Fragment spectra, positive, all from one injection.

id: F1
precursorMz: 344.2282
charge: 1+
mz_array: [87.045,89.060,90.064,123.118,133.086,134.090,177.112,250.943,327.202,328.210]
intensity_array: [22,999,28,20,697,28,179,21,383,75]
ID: C14H30O8, seen as [M+NH4]+; assigned to heptaethylene glycol, OCCOCCOCCOCCOCCOCCOCCO. Class: Organooxygen compounds. Confidence 0.96. Retention 3.0 min.
Candidates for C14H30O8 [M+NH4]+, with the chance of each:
- heptaethylene glycol, OCCOCCOCCOCCOCCOCCOCCO 96%
- something else 4%
Fragment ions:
- m/z 89.060 C4H9O2+ from *CCOCCO
- m/z 133.086 C6H13O3+ from *CCOCCOCCO
- m/z 177.112 C8H17O4+ from *CCOCCOCCOCCO
- m/z 327.202 C14H31O8+

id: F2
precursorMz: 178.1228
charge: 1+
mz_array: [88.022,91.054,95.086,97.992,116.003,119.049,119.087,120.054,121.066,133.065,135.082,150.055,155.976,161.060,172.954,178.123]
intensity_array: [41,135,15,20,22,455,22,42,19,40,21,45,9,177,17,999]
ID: Composition C11H16NO+; not identified further. Confidence 1.00. Retention 3.1 min.
Fragment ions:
- m/z 91.054 C7H7+
- m/z 119.049 C8H7O+
- m/z 133.065 C9H9O+
- m/z 178.123 C11H16NO+ precursor

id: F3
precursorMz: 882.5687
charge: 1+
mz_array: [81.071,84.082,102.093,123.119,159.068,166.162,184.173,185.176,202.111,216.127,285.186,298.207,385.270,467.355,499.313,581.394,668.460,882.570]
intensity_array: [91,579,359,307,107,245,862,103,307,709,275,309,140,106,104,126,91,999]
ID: Unknown. Retention 3.1 min.

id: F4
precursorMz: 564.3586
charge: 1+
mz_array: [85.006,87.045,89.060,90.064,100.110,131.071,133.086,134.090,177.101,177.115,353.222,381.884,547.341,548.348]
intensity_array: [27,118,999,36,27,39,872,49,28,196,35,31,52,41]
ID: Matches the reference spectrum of dodecaethylene glycol. Formula C24H50O13, ion [M+NH4]+, structure OCCOCCOCCOCCOCCOCCOCCOCCOCCOCCOCCOCCO. (Organic oxygen compounds / Organooxygen compounds). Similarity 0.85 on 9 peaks. Retention 3.1 min.
Fragment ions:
- m/z 87.045 C4H7O2+
- m/z 89.060 C4H9O2+ from *CCOCCO
- m/z 131.071 C6H11O3+
- m/z 133.086 C6H13O3+ from *CCOCCOCCO
- m/z 177.115 C11H15NO+•

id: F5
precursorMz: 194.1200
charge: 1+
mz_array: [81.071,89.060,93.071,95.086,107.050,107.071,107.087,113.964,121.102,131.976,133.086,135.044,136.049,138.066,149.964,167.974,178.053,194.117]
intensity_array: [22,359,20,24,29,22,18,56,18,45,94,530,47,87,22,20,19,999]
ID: Composition C11H16NO2+; not identified further. Confidence 0.92. Retention 3.2 min.
Fragment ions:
- m/z 81.071 C6H9+
- m/z 95.086 C7H11+
- m/z 135.044 C8H7O2+
- m/z 194.117 C11H16NO2+ precursor

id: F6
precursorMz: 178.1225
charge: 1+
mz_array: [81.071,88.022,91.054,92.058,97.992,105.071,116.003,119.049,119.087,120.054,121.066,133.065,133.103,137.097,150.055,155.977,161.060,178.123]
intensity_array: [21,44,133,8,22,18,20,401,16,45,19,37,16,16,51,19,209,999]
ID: Composition C11H16NO+; not identified further. Confidence 1.00. Retention 3.2 min.
Fragment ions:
- m/z 81.071 C6H9+
- m/z 91.054 C7H7+
- m/z 105.071 C8H9+
- m/z 119.049 C8H7O+
- m/z 133.065 C9H9O+
- m/z 137.097 C9H13O+
- m/z 178.123 C11H16NO+ precursor

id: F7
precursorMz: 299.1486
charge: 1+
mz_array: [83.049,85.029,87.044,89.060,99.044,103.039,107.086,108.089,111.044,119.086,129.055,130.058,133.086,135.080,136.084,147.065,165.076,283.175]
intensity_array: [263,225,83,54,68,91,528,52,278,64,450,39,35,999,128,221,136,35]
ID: Likely formula C15H22O6 ([M+H]+, ion C15H23O6+). Confidence 0.97. Retention 3.2 min.
Candidates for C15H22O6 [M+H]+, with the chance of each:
- Cc1ccc(C2OCC(O)C(C(O)C(O)CO)O2)cc1C 9%
- Cc1ccc(C2OC(CO)C(O)C(C(O)CO)O2)cc1C 8%
- Cc1ccc(C2OCC(O)C(C(O)C(O)CO)O2)c(C)c1 6%
- something else 77%
Fragment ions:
- m/z 83.049 C5H7O+
- m/z 85.029 C4H5O2+
- m/z 87.044 C4H7O2+
- m/z 89.060 C4H9O2+
- m/z 99.044 C5H7O2+
- m/z 103.039 C4H7O3+
- m/z 107.086 C8H11+
- m/z 111.044 C6H7O2+
- m/z 119.086 C9H11+
- m/z 129.055 C6H9O3+
- m/z 135.080 C9H11O+
- m/z 147.065 C6H11O4+
- m/z 165.076 C6H13O5+

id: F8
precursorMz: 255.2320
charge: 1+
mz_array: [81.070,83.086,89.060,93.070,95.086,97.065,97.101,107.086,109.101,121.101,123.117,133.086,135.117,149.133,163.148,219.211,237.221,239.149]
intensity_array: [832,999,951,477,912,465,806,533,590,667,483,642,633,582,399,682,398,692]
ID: Composition C16H31O2+; not identified further. Class: Fatty Acyls. Confidence 1.00. Retention 3.3 min.
Fragment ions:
- m/z 81.070 C6H9+
- m/z 83.086 C6H11+
- m/z 93.070 C7H9+
- m/z 95.086 C7H11+
- m/z 97.065 C6H9O+
- m/z 97.101 C7H13+
- m/z 107.086 C8H11+
- m/z 109.101 C8H13+
- m/z 219.211 C16H27+
- m/z 237.221 C16H29O+

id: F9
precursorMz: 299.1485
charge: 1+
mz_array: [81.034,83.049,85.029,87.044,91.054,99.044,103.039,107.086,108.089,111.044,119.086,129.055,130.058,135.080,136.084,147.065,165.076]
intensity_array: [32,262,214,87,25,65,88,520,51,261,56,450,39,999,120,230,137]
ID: Likely formula C15H22O6 ([M+H]+, ion C15H23O6+). Confidence 0.98. Retention 3.3 min.
Candidates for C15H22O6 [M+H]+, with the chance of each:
- Cc1ccc(C2OCC(O)C(C(O)C(O)CO)O2)cc1C 9%
- Cc1ccc(C2OC(CO)C(O)C(C(O)CO)O2)cc1C 8%
- Cc1ccc(C2OCC(O)C(C(O)C(O)CO)O2)c(C)c1 6%
- something else 77%
Fragment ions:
- m/z 83.049 C5H7O+
- m/z 85.029 C4H5O2+
- m/z 87.044 C4H7O2+
- m/z 99.044 C5H7O2+
- m/z 103.039 C4H7O3+
- m/z 107.086 C8H11+
- m/z 111.044 C6H7O2+
- m/z 119.086 C9H11+
- m/z 129.055 C6H9O3+
- m/z 135.080 C9H11O+
- m/z 147.065 C6H11O4+
- m/z 165.076 C6H13O5+

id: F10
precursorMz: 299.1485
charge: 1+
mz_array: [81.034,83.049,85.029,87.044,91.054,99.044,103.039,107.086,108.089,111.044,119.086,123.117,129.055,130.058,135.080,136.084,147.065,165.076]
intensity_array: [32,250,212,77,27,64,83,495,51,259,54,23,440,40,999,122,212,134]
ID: Likely formula C15H22O6 ([M+H]+, ion C15H23O6+). Confidence 0.97. Retention 3.4 min.
Candidates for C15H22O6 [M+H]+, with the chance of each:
- Cc1ccc(C2OCC(O)C(C(O)C(O)CO)O2)cc1C 9%
- Cc1ccc(C2OC(CO)C(O)C(C(O)CO)O2)cc1C 8%
- Cc1ccc(C2OCC(O)C(C(O)C(O)CO)O2)c(C)c1 6%
- something else 77%
Fragment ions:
- m/z 83.049 C5H7O+
- m/z 85.029 C4H5O2+
- m/z 87.044 C4H7O2+
- m/z 99.044 C5H7O2+
- m/z 103.039 C4H7O3+
- m/z 107.086 C8H11+
- m/z 111.044 C6H7O2+
- m/z 119.086 C9H11+
- m/z 129.055 C6H9O3+
- m/z 135.080 C9H11O+
- m/z 147.065 C6H11O4+
- m/z 165.076 C6H13O5+

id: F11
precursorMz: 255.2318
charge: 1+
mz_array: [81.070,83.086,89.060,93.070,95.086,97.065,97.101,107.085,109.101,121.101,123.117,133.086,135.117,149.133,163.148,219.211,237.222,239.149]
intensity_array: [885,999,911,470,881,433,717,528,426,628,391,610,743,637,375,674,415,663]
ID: Composition C16H31O2+; not identified further. Class: Fatty Acyls. Confidence 1.00. Retention 3.4 min.
Fragment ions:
- m/z 81.070 C6H9+
- m/z 83.086 C6H11+
- m/z 93.070 C7H9+
- m/z 95.086 C7H11+
- m/z 97.065 C6H9O+
- m/z 97.101 C7H13+
- m/z 107.085 C8H11+
- m/z 109.101 C8H13+
- m/z 219.211 C16H27+
- m/z 237.222 C16H29O+

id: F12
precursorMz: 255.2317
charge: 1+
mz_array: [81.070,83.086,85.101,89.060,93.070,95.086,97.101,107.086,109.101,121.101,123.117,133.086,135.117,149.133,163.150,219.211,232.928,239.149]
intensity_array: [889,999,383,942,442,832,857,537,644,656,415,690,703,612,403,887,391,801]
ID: Composition C16H31O2+; not identified further. Class: Fatty Acyls. Confidence 1.00. Retention 3.5 min.
Fragment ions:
- m/z 81.070 C6H9+
- m/z 83.086 C6H11+
- m/z 85.101 C6H13+
- m/z 93.070 C7H9+
- m/z 95.086 C7H11+
- m/z 97.101 C7H13+
- m/z 107.086 C8H11+
- m/z 109.101 C8H13+
- m/z 219.211 C16H27+

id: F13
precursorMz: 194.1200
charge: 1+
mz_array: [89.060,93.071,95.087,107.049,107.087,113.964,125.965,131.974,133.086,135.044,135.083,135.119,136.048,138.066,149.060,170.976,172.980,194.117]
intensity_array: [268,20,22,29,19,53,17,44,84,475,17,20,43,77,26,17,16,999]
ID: Composition C11H16NO2+; not identified further. Confidence 0.92. Retention 3.5 min.
Fragment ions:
- m/z 93.071 C7H9+
- m/z 95.087 C7H11+
- m/z 107.049 C7H7O+
- m/z 135.044 C8H7O2+
- m/z 149.060 C9H9O2+
- m/z 194.117 C11H16NO2+ precursor

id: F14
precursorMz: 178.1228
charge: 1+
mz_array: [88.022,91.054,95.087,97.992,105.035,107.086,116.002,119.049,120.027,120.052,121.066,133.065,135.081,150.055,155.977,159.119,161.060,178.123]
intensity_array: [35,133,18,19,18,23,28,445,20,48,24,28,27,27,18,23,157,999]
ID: Composition C11H16NO+; not identified further. Confidence 1.00. Retention 3.6 min.
Fragment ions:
- m/z 91.054 C7H7+
- m/z 107.086 C8H11+
- m/z 119.049 C8H7O+
- m/z 133.065 C9H9O+
- m/z 135.081 C9H11O+
- m/z 178.123 C11H16NO+ precursor

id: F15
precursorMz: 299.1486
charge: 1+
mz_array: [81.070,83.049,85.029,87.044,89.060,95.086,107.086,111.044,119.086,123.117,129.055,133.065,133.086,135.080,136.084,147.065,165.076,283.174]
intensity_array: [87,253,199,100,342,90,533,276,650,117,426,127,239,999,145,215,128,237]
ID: Likely formula C15H22O6 ([M+H]+, ion C15H23O6+). Confidence 0.92. Retention 3.6 min.
Candidates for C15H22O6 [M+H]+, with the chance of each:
- Cc1ccc(C2OCC(O)C(C(O)C(O)CO)O2)cc1C 8%
- Cc1ccc(C2OC(CO)C(O)C(C(O)CO)O2)cc1C 8%
- Cc1ccc(C2OCC(O)C(C(O)C(O)CO)O2)c(C)c1 6%
- something else 78%
Fragment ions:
- m/z 81.070 C6H9+
- m/z 83.049 C5H7O+
- m/z 85.029 C4H5O2+
- m/z 87.044 C4H7O2+
- m/z 89.060 C4H9O2+
- m/z 95.086 C7H11+
- m/z 107.086 C8H11+
- m/z 111.044 C6H7O2+
- m/z 119.086 C9H11+
- m/z 129.055 C6H9O3+
- m/z 133.065 C9H9O+
- m/z 133.086 C6H13O3+
- m/z 135.080 C9H11O+
- m/z 147.065 C6H11O4+
- m/z 165.076 C6H13O5+

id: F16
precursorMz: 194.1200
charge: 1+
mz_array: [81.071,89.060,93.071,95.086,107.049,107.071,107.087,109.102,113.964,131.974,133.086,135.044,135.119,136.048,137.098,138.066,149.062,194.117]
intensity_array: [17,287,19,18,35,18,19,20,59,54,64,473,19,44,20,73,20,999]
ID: Composition C11H16NO2+; not identified further. Confidence 0.92. Retention 3.6 min.
Fragment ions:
- m/z 107.049 C7H7O+
- m/z 135.044 C8H7O2+
- m/z 194.117 C11H16NO2+ precursor

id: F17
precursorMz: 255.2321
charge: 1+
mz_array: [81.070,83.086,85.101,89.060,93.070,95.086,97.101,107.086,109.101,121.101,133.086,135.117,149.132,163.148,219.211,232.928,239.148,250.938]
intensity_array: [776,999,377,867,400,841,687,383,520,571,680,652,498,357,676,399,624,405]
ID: Composition C16H31O2+; not identified further. Class: Fatty Acyls. Confidence 1.00. Retention 3.6 min.
Fragment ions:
- m/z 81.070 C6H9+
- m/z 83.086 C6H11+
- m/z 85.101 C6H13+
- m/z 93.070 C7H9+
- m/z 95.086 C7H11+
- m/z 97.101 C7H13+
- m/z 107.086 C8H11+
- m/z 109.101 C8H13+
- m/z 219.211 C16H27+

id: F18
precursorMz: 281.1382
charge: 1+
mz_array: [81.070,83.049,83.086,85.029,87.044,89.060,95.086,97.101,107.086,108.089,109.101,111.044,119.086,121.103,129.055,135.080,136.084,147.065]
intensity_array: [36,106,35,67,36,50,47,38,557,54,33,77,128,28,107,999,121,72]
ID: Composition C15H21O5+; not identified further. Confidence 0.99. Retention 3.7 min.
Candidates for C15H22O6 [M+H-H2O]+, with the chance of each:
- Cc1ccc(C2OC(CO)C(O)C(C(O)CO)O2)cc1C 9%
- Cc1ccc(C2OCC(O)C(C(O)C(O)CO)O2)c(C)c1 5%
- something else 86%
Fragment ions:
- m/z 83.049 C5H7O+
- m/z 85.029 C4H5O2+
- m/z 89.060 C4H9O2+
- m/z 95.086 C7H11+
- m/z 107.086 C8H11+
- m/z 111.044 C6H7O2+
- m/z 119.086 C9H11+
- m/z 129.055 C6H9O3+
- m/z 135.080 C9H11O+
- m/z 147.065 C6H11O4+

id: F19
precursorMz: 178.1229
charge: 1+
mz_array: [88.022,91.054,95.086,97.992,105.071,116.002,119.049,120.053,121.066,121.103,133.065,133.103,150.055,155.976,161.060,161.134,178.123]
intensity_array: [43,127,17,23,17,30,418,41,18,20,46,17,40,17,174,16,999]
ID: Composition C11H16NO+; not identified further. Confidence 1.00. Retention 3.7 min.
Fragment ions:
- m/z 91.054 C7H7+
- m/z 105.071 C8H9+
- m/z 119.049 C8H7O+
- m/z 133.065 C9H9O+
- m/z 178.123 C11H16NO+ precursor

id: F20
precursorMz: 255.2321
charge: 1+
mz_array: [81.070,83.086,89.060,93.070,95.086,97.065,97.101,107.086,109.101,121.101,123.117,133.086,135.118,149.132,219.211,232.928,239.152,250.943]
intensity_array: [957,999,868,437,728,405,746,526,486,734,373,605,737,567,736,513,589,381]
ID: Composition C16H31O2+; not identified further. Class: Fatty Acyls. Confidence 1.00. Retention 3.7 min.
Fragment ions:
- m/z 81.070 C6H9+
- m/z 83.086 C6H11+
- m/z 93.070 C7H9+
- m/z 95.086 C7H11+
- m/z 97.065 C6H9O+
- m/z 97.101 C7H13+
- m/z 107.086 C8H11+
- m/z 109.101 C8H13+
- m/z 219.211 C16H27+

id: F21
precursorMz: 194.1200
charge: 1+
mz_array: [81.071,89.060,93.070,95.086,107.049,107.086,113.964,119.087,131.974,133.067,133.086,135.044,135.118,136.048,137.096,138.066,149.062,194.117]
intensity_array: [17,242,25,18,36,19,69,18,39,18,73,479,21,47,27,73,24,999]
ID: Composition C11H16NO2+; not identified further. Confidence 0.92. Retention 3.7 min.
Fragment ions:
- m/z 93.070 C7H9+
- m/z 107.049 C7H7O+
- m/z 135.044 C8H7O2+
- m/z 137.096 C9H13O+
- m/z 194.117 C11H16NO2+ precursor

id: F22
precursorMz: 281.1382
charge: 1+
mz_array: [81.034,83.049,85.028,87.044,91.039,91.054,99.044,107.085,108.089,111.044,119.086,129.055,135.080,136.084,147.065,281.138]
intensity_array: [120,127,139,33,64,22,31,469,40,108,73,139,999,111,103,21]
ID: Composition C15H21O5+; not identified further. Confidence 0.99. Retention 3.8 min.
Candidates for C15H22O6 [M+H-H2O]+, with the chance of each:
- Cc1ccc(C2OC(CO)C(O)C(C(O)CO)O2)cc1C 9%
- Cc1ccc(C2OCC(O)C(C(O)C(O)CO)O2)c(C)c1 5%
- something else 86%
Fragment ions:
- m/z 81.034 C5H5O+
- m/z 83.049 C5H7O+
- m/z 85.028 C4H5O2+
- m/z 91.039 C3H7O3+
- m/z 107.085 C8H11+
- m/z 111.044 C6H7O2+
- m/z 119.086 C9H11+
- m/z 129.055 C6H9O3+
- m/z 135.080 C9H11O+
- m/z 147.065 C6H11O4+
- m/z 281.138 C15H21O5+ precursor

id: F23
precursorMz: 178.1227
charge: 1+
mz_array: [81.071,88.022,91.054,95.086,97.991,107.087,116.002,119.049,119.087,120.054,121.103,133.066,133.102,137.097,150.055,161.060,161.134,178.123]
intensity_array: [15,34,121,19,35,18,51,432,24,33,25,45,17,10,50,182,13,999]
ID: Composition C11H16NO+; not identified further. Confidence 1.00. Retention 3.8 min.
Fragment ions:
- m/z 91.054 C7H7+
- m/z 95.086 C7H11+
- m/z 119.049 C8H7O+
- m/z 178.123 C11H16NO+ precursor

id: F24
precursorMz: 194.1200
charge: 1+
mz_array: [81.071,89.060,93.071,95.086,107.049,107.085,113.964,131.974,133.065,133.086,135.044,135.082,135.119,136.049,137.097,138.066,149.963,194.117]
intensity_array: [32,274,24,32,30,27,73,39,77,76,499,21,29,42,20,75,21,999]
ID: Composition C11H16NO2+; not identified further. Confidence 0.92. Retention 3.8 min.
Fragment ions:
- m/z 81.071 C6H9+
- m/z 93.071 C7H9+
- m/z 95.086 C7H11+
- m/z 107.049 C7H7O+
- m/z 107.085 C8H11+
- m/z 133.065 C9H9O+
- m/z 135.044 C8H7O2+
- m/z 194.117 C11H16NO2+ precursor

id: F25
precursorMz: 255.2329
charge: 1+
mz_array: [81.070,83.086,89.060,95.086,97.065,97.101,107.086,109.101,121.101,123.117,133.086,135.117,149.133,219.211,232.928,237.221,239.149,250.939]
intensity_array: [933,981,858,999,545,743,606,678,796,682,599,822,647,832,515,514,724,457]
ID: Composition C16H31O2+; not identified further. Class: Fatty Acyls. Confidence 1.00. Retention 3.8 min.
Fragment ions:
- m/z 81.070 C6H9+
- m/z 83.086 C6H11+
- m/z 95.086 C7H11+
- m/z 97.065 C6H9O+
- m/z 97.101 C7H13+
- m/z 107.086 C8H11+
- m/z 109.101 C8H13+
- m/z 219.211 C16H27+
- m/z 237.221 C16H29O+

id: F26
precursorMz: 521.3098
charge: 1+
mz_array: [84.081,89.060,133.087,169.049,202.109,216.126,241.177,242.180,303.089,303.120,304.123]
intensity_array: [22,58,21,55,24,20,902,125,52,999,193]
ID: Unknown. Retention 3.9 min.

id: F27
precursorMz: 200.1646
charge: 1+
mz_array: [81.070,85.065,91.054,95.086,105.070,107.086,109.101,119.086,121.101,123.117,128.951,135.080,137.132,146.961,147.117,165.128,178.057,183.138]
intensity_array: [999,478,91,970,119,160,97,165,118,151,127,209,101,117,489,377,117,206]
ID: Composition C11H22NO2+; not identified further. Confidence 0.96. Retention 3.9 min.
Fragment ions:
- m/z 81.070 C6H9+
- m/z 85.065 C5H9O+
- m/z 91.054 C7H7+
- m/z 95.086 C7H11+
- m/z 105.070 C8H9+
- m/z 107.086 C8H11+
- m/z 109.101 C8H13+
- m/z 119.086 C9H11+
- m/z 137.132 C10H17+
- m/z 147.117 C11H15+
- m/z 165.128 C11H17O+
- m/z 183.138 C11H19O2+

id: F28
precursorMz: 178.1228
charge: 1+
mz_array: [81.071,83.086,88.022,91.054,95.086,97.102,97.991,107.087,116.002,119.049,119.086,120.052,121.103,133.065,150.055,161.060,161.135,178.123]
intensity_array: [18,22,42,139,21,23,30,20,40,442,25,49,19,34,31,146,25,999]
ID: Composition C11H16NO+; not identified further. Confidence 1.00. Retention 3.9 min.
Fragment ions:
- m/z 81.071 C6H9+
- m/z 83.086 C6H11+
- m/z 91.054 C7H7+
- m/z 95.086 C7H11+
- m/z 97.102 C7H13+
- m/z 107.087 C8H11+
- m/z 119.049 C8H7O+
- m/z 119.086 C9H11+
- m/z 133.065 C9H9O+
- m/z 178.123 C11H16NO+ precursor

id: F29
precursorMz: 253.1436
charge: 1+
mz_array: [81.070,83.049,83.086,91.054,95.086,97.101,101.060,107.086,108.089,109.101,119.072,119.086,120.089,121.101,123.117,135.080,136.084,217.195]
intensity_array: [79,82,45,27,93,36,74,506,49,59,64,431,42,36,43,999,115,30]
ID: Likely formula C14H20O4 ([M+H]+, ion C14H21O4+). Class: Benzene and substituted derivatives. Confidence 0.91. Retention 3.9 min.
Candidates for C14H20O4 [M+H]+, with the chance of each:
- Cc1ccc(C2OCC(CO)(CO)CO2)cc1C 26%
- something else 74%
Fragment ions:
- m/z 81.070 C6H9+
- m/z 83.049 C5H7O+
- m/z 83.086 C6H11+
- m/z 95.086 C7H11+
- m/z 101.060 C5H9O2+
- m/z 107.086 C8H11+
- m/z 109.101 C8H13+
- m/z 119.086 C9H11+
- m/z 135.080 C9H11O+

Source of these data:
Organisms in the study include: Homo sapiens, Propionibacterium acnes
MS platform: Q Exactive
Preparation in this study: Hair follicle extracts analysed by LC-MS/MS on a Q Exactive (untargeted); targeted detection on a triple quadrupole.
Project: hair follicles propimycin detection
Keywords: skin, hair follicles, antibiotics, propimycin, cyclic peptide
